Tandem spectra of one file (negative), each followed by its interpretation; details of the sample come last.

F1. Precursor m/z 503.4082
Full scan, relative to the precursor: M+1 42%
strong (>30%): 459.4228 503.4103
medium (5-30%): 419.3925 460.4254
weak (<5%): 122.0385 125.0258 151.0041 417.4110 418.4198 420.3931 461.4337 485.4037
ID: Ion C32H55O4-, likely [M-H]- of C32H56O4; structure open. Estimated probability 0.98. Elutes at 5.0 min. Collision energy 20.
Structure candidates for C32H56O4 [M-H]-, most likely first: 1-(2,4,6-trihydroxyphenyl)hexacosan-1-one, CCCCCCCCCCCCCCCCCCCCCCCCCC(=O)c1c(O)cc(O)cc1O 46%; not listed 54%
Assigned peaks: 125.0258: C6H5O3-; 417.4110: C29H53O-; 419.3925: C28H51O2-; 459.4228: C31H55O2-; 485.4037: C32H53O3-; 503.4103: C32H55O4- (precursor)

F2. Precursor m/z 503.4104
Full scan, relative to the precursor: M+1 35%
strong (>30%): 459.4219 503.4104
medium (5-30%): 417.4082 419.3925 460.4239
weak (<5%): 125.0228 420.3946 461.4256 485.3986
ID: Ion C32H55O4-, likely [M-H]- of C32H56O4; structure open. Estimated probability 0.98. Elutes at 5.0 min. Collision energy 20.
Structure candidates for C32H56O4 [M-H]-, most likely first: 1-(2,4,6-trihydroxyphenyl)hexacosan-1-one, CCCCCCCCCCCCCCCCCCCCCCCCCC(=O)c1c(O)cc(O)cc1O 46%; not listed 54%
Assigned peaks: 417.4082: C29H53O-; 419.3925: C28H51O2-; 459.4219: C31H55O2-; 485.3986: C32H53O3-; 503.4104: C32H55O4- (precursor)

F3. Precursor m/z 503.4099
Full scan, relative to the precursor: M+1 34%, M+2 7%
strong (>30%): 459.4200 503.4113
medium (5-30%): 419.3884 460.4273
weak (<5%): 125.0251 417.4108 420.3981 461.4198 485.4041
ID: Ion C32H55O4-, likely [M-H]- of C32H56O4; structure open. Estimated probability 0.98. Elutes at 5.1 min. Collision energy 20.
Structure candidates for C32H56O4 [M-H]-, most likely first: 1-(2,4,6-trihydroxyphenyl)hexacosan-1-one, CCCCCCCCCCCCCCCCCCCCCCCCCC(=O)c1c(O)cc(O)cc1O 46%; not listed 54%
Assigned peaks: 125.0251: C6H5O3-; 417.4108: C29H53O-; 419.3884: C28H51O2-; 459.4200: C31H55O2-; 485.4041: C32H53O3-; 503.4113: C32H55O4- (precursor)

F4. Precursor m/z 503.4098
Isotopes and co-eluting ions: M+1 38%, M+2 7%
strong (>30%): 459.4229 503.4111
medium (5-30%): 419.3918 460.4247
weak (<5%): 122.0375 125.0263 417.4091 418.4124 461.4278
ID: Ion C32H55O4-, likely [M-H]- of C32H56O4; structure open. Estimated probability 0.98. Elutes at 5.1 min. Collision energy 20.
Structure candidates for C32H56O4 [M-H]-, most likely first: 1-(2,4,6-trihydroxyphenyl)hexacosan-1-one, CCCCCCCCCCCCCCCCCCCCCCCCCC(=O)c1c(O)cc(O)cc1O 46%; not listed 54%
Assigned peaks: 417.4091: C29H53O-; 419.3918: C28H51O2-; 459.4229: C31H55O2-; 503.4111: C32H55O4- (precursor)

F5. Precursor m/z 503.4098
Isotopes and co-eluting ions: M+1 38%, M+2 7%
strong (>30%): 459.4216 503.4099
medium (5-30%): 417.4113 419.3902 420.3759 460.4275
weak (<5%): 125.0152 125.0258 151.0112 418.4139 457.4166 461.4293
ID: Ion C32H55O4-, likely [M-H]- of C32H56O4; structure open. Likely class: Organooxygen compounds. Estimated probability 0.96. Elutes at 5.1 min. Collision energy 20.
Structure candidates for C32H56O4 [M-H]-, most likely first: 1-(2,4,6-trihydroxyphenyl)hexacosan-1-one, CCCCCCCCCCCCCCCCCCCCCCCCCC(=O)c1c(O)cc(O)cc1O 46%; not listed 54%
Assigned peaks: 125.0258: C6H5O3-; 417.4113: C29H53O-; 419.3902: C28H51O2-; 459.4216: C31H55O2-; 503.4099: C32H55O4- (precursor)

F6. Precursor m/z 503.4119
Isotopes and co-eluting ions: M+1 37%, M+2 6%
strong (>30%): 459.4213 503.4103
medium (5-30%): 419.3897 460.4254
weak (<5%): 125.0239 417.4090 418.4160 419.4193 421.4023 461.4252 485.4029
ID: Ion C32H55O4-, likely [M-H]- of C32H56O4; structure open. Likely class: Organooxygen compounds. Estimated probability 0.98. Elutes at 5.1 min. Collision energy 20.
Structure candidates for C32H56O4 [M-H]-, most likely first: 1-(2,4,6-trihydroxyphenyl)hexacosan-1-one, CCCCCCCCCCCCCCCCCCCCCCCCCC(=O)c1c(O)cc(O)cc1O 46%; not listed 54%
Assigned peaks: 125.0239: C6H5O3-; 417.4090: C29H53O-; 419.3897: C28H51O2-; 459.4213: C31H55O2-; 503.4103: C32H55O4- (precursor)

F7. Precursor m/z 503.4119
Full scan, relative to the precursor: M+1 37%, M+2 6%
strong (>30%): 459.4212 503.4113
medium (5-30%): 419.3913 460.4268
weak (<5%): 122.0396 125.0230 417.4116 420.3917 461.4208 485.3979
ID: Ion C32H55O4-, likely [M-H]- of C32H56O4; structure open. Likely class: Organooxygen compounds. Estimated probability 0.98. Elutes at 5.1 min. Collision energy 20.
Structure candidates for C32H56O4 [M-H]-, most likely first: 1-(2,4,6-trihydroxyphenyl)hexacosan-1-one, CCCCCCCCCCCCCCCCCCCCCCCCCC(=O)c1c(O)cc(O)cc1O 46%; not listed 54%
Assigned peaks: 417.4116: C29H53O-; 419.3913: C28H51O2-; 459.4212: C31H55O2-; 503.4113: C32H55O4- (precursor)

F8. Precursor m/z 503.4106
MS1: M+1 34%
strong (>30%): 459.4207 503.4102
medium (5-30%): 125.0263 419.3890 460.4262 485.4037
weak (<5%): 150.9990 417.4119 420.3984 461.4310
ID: Ion C32H55O4-, likely [M-H]- of C32H56O4; structure open. Estimated probability 0.98. Elutes at 5.1 min. Collision energy 20.
Structure candidates for C32H56O4 [M-H]-, most likely first: 1-(2,4,6-trihydroxyphenyl)hexacosan-1-one, CCCCCCCCCCCCCCCCCCCCCCCCCC(=O)c1c(O)cc(O)cc1O 46%; not listed 54%
Assigned peaks: 417.4119: C29H53O-; 419.3890: C28H51O2-; 459.4207: C31H55O2-; 485.4037: C32H53O3-; 503.4102: C32H55O4- (precursor)

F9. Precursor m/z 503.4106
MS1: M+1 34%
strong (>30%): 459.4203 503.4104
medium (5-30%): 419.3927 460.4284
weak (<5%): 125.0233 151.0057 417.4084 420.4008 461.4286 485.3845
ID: Ion C32H55O4-, likely [M-H]- of C32H56O4; structure open. Estimated probability 0.98. Elutes at 5.1 min. Collision energy 20.
Structure candidates for C32H56O4 [M-H]-, most likely first: 1-(2,4,6-trihydroxyphenyl)hexacosan-1-one, CCCCCCCCCCCCCCCCCCCCCCCCCC(=O)c1c(O)cc(O)cc1O 46%; not listed 54%
Assigned peaks: 417.4084: C29H53O-; 419.3927: C28H51O2-; 459.4203: C31H55O2-; 503.4104: C32H55O4- (precursor)

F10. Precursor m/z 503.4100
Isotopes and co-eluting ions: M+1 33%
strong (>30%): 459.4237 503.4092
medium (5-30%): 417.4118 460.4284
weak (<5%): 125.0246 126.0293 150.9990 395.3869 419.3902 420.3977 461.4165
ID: Ion C32H55O4-, likely [M-H]- of C32H56O4; structure open. Likely class: Organooxygen compounds. Estimated probability 0.97. Elutes at 5.1 min. Collision energy 20.
Structure candidates for C32H56O4 [M-H]-, most likely first: 1-(2,4,6-trihydroxyphenyl)hexacosan-1-one, CCCCCCCCCCCCCCCCCCCCCCCCCC(=O)c1c(O)cc(O)cc1O 46%; not listed 54%
Assigned peaks: 125.0246: C6H5O3-; 417.4118: C29H53O-; 419.3902: C28H51O2-; 459.4237: C31H55O2-; 503.4092: C32H55O4- (precursor)

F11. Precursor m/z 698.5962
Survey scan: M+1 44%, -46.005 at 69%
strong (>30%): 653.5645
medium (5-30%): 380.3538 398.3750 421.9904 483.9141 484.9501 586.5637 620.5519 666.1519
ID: The ion is C41H80NO7-. This ion alone may not settle the call. Estimated probability 0.96. Elutes at 5.2 min. Collision energy 20.
Assigned peaks: 380.3538: C24H46NO2-; 586.5637: C39H72NO2-; 620.5519: C35H74NO7-

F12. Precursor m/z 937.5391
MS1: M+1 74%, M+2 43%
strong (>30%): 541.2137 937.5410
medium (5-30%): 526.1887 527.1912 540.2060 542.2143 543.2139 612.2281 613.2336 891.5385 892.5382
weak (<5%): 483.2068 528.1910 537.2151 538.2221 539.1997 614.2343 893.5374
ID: Not annotated. Elutes at 5.2 min. Collision energy 20.

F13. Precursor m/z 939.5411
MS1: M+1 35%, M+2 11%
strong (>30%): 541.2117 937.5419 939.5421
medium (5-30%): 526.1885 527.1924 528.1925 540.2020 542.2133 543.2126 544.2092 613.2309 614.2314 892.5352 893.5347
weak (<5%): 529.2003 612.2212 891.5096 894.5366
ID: Not annotated. Elutes at 5.3 min. Collision energy 20.

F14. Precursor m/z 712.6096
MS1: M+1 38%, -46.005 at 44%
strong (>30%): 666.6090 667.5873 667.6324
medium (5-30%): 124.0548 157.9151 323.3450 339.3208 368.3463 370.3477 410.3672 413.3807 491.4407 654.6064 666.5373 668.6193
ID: The ion is C42H82NO7-. Estimated probability 0.90. Elutes at 5.4 min. Collision energy 20.
Assigned peaks: 370.3477: C26H44N-; 410.3672: C25H48NO3-; 654.6064: C40H80NO5-; 666.6090: C41H80NO5-; 667.5873: C41H79O6-; 668.6193: C41H82NO5-

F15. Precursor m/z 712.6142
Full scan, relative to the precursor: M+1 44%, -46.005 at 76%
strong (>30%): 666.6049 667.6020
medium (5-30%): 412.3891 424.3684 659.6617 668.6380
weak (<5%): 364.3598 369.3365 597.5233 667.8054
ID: The ion is C42H82NO7-. Estimated probability 1.00. Elutes at 5.4 min. Collision energy 20.
Assigned peaks: 666.6049: C41H80NO5-

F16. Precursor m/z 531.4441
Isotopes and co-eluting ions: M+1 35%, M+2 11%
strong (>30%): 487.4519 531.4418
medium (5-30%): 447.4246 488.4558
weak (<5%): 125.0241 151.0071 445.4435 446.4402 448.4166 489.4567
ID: Ion C34H59O4-, likely [M-H]- of C34H60O4; structure open. Estimated probability 0.90. Elutes at 5.5 min. Collision energy 20.
Structure candidates for C34H60O4 [M-H]-, most likely first: CCCCCCCCCCCCCCCCCCCCCCCCCCCC(=O)c1c(O)cc(O)cc1O (in silico) 11%; not listed 89%
Assigned peaks: 125.0241: C6H5O3-; 445.4435: C31H57O-; 447.4246: C30H55O2-; 487.4519: C33H59O2-; 531.4418: C34H59O4- (precursor)

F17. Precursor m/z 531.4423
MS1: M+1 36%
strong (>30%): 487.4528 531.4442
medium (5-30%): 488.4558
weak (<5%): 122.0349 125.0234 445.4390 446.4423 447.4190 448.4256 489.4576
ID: Ion C34H59O4-, likely [M-H]- of C34H60O4; structure open. Estimated probability 0.90. Elutes at 5.6 min. Collision energy 20.
Structure candidates for C34H60O4 [M-H]-, most likely first: CCCCCCCCCCCCCCCCCCCCCCCCCCCC(=O)c1c(O)cc(O)cc1O (in silico) 11%; not listed 89%
Assigned peaks: 125.0234: C6H5O3-; 445.4390: C31H57O-; 447.4190: C30H55O2-; 487.4528: C33H59O2-; 531.4442: C34H59O4- (precursor)

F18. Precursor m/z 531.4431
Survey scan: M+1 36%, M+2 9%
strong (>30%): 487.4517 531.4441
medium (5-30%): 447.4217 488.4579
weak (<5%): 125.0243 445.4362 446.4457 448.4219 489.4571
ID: Ion C34H59O4-, likely [M-H]- of C34H60O4; structure open. Likely class: Organooxygen compounds. Estimated probability 0.90. Elutes at 5.6 min. Collision energy 20.
Structure candidates for C34H60O4 [M-H]-, most likely first: CCCCCCCCCCCCCCCCCCCCCCCCCCCC(=O)c1c(O)cc(O)cc1O (in silico) 11%; not listed 89%
Assigned peaks: 125.0243: C6H5O3-; 447.4217: C30H55O2-; 487.4517: C33H59O2-; 531.4441: C34H59O4- (precursor)

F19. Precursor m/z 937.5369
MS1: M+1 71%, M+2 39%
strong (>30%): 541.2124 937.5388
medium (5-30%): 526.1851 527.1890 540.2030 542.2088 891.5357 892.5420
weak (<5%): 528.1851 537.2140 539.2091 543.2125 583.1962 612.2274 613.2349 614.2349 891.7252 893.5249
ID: Unassigned. Elutes at 5.6 min. Collision energy 20.

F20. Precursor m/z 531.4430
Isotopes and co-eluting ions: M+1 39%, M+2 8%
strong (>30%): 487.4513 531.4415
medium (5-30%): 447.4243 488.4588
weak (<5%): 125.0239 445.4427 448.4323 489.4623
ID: Ion C34H59O4-, likely [M-H]- of C34H60O4; structure open. Likely class: Organooxygen compounds. Estimated probability 0.90. Elutes at 5.6 min. Collision energy 20.
Structure candidates for C34H60O4 [M-H]-, most likely first: CCCCCCCCCCCCCCCCCCCCCCCCCCCC(=O)c1c(O)cc(O)cc1O (in silico) 11%; not listed 89%
Assigned peaks: 125.0239: C6H5O3-; 445.4427: C31H57O-; 447.4243: C30H55O2-; 487.4513: C33H59O2-; 531.4415: C34H59O4- (precursor)

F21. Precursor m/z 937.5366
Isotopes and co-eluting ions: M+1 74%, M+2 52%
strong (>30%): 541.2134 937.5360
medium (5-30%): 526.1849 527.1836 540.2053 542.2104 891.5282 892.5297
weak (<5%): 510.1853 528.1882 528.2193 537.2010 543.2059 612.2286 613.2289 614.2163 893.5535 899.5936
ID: Not annotated. Elutes at 5.6 min. Collision energy 20.

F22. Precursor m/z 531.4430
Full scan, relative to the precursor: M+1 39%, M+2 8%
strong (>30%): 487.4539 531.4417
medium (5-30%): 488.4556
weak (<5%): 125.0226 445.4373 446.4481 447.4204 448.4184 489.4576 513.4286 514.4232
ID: Ion C34H59O4-, likely [M-H]- of C34H60O4; structure open. Estimated probability 0.90. Elutes at 5.6 min. Collision energy 20.
Structure candidates for C34H60O4 [M-H]-, most likely first: CCCCCCCCCCCCCCCCCCCCCCCCCCCC(=O)c1c(O)cc(O)cc1O (in silico) 11%; not listed 89%
Assigned peaks: 447.4204: C30H55O2-; 487.4539: C33H59O2-; 513.4286: C34H57O3-; 531.4417: C34H59O4- (precursor)

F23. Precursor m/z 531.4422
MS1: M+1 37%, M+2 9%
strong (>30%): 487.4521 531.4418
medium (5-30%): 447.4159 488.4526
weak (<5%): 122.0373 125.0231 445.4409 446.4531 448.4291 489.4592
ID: Ion C34H59O4-, likely [M-H]- of C34H60O4; structure open. Likely class: Organooxygen compounds. Estimated probability 0.90. Elutes at 5.6 min. Collision energy 20.
Structure candidates for C34H60O4 [M-H]-, most likely first: CCCCCCCCCCCCCCCCCCCCCCCCCCCC(=O)c1c(O)cc(O)cc1O (in silico) 11%; not listed 89%
Assigned peaks: 445.4409: C31H57O-; 487.4521: C33H59O2-; 531.4418: C34H59O4- (precursor)

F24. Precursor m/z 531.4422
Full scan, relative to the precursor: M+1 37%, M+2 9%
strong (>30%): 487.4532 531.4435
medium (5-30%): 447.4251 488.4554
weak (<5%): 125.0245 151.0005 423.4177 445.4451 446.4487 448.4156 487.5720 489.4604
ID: Ion C34H59O4-, likely [M-H]- of C34H60O4; structure open. Estimated probability 0.90. Elutes at 5.6 min. Collision energy 20.
Structure candidates for C34H60O4 [M-H]-, most likely first: CCCCCCCCCCCCCCCCCCCCCCCCCCCC(=O)c1c(O)cc(O)cc1O (in silico) 11%; not listed 89%
Assigned peaks: 125.0245: C6H5O3-; 445.4451: C31H57O-; 447.4251: C30H55O2-; 487.4532: C33H59O2-; 531.4435: C34H59O4- (precursor)

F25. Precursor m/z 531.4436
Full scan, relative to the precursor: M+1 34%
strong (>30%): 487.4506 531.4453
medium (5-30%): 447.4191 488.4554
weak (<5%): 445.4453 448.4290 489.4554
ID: Ion C34H59O4-, likely [M-H]- of C34H60O4; structure open. Likely class: Organooxygen compounds. Estimated probability 0.90. Elutes at 5.6 min. Collision energy 20.
Structure candidates for C34H60O4 [M-H]-, most likely first: CCCCCCCCCCCCCCCCCCCCCCCCCCCC(=O)c1c(O)cc(O)cc1O (in silico) 11%; not listed 89%
Assigned peaks: 445.4453: C31H57O-; 447.4191: C30H55O2-; 487.4506: C33H59O2-; 531.4453: C34H59O4- (precursor)

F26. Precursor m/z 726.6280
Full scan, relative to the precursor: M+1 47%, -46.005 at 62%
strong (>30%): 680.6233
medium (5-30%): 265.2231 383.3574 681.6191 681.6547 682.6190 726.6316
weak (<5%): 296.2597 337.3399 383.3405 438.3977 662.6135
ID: The ion is C43H84NO7-. Estimated probability 1.00. Elutes at 5.6 min. Collision energy 20.
Assigned peaks: 680.6233: C42H82NO5-; 726.6316: C43H84NO7- (precursor)

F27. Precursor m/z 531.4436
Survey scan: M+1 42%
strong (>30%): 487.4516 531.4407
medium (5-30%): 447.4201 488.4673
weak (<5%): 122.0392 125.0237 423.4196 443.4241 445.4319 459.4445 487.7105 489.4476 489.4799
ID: Unassigned. Elutes at 5.6 min. Collision energy 20.

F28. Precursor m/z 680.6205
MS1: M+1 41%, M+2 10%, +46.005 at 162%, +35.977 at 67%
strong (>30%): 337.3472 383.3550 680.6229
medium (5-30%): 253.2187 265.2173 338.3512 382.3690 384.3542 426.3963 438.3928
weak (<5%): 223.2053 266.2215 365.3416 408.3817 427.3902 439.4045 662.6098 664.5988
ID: Ion C42H82NO5-, likely [M-H]- of C42H83NO5; structure open. Estimated probability 0.98. Elutes at 5.7 min. Collision energy 20.
Assigned peaks: 223.2053: C15H27O-; 253.2187: C16H29O2-; 265.2173: C17H29O2-; 337.3472: C23H45O-; 365.3416: C24H45O2-; 382.3690: C24H48NO2-; 383.3550: C24H47O3-; 426.3963: C26H52NO3-; 438.3928: C27H52NO3-; 662.6098: C42H80NO4-; 680.6229: C42H82NO5- (precursor)

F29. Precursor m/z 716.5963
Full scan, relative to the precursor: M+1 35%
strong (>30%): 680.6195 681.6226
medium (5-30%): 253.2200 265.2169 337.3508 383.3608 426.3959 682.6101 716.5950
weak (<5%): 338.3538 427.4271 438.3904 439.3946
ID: Ion C42H83ClNO5-, likely [M+Cl]- of C42H83NO5; structure open. Estimated probability 0.93. Elutes at 5.7 min. Collision energy 20.
Assigned peaks: 253.2200: C16H29O2-; 265.2169: C17H29O2-; 337.3508: C23H45O-; 426.3959: C26H52NO3-; 438.3904: C28H53ClN-; 680.6195: C42H82NO5-; 716.5950: C42H83ClNO5- (precursor)

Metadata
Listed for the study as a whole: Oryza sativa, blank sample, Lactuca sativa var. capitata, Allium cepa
Instrument: Waters Xevo G2 Q-Tof
Sample metadata: organism: Stevia rebaudiana; tissue: leaf, stem; growth med: soil (promix and vermiculite)
Dataset: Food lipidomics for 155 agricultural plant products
